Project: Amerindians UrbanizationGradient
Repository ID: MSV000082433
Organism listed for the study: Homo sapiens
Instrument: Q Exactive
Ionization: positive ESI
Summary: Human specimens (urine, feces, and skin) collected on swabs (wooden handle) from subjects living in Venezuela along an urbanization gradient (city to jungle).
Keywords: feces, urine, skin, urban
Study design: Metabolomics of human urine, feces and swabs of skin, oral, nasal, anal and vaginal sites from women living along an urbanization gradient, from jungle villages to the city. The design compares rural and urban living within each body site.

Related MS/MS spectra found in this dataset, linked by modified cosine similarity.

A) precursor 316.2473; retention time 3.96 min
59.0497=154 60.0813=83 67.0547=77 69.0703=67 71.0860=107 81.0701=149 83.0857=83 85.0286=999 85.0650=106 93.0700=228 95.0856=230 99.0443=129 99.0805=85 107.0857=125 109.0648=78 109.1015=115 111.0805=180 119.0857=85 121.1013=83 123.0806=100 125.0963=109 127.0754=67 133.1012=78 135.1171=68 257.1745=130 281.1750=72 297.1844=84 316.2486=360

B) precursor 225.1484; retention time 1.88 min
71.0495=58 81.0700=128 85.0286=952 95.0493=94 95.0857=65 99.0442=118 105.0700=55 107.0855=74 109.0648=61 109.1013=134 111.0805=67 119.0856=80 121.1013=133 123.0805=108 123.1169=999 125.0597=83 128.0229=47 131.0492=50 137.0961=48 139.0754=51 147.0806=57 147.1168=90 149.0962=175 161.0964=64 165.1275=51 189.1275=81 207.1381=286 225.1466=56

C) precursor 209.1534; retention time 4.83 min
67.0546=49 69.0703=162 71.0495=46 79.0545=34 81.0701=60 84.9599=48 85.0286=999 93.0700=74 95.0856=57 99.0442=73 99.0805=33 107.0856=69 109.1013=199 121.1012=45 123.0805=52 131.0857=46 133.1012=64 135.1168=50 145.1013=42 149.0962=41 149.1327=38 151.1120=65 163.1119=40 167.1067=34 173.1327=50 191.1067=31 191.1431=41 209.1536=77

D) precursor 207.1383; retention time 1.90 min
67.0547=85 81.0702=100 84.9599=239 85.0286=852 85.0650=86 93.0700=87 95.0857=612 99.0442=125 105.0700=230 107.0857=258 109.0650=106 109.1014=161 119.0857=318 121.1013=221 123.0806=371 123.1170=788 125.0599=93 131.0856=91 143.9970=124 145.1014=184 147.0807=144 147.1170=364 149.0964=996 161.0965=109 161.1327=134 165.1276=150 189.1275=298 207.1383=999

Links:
A vs C: delta m/z 107.0940, +C4H13NO2
B vs C: delta m/z 15.9950, +O
B vs D: delta m/z 18.0101, +H2O

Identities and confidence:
A: Fragments are those of a acylcarnitine. Mass fits CAR 10:0, C17H33NO4, as [M+H]+.
C: Ion formula C13H21O2+; adduct and structure open.
B: Ion formula C13H21O3+; adduct and structure open.
D: Ion formula C13H19O2+; adduct and structure open.
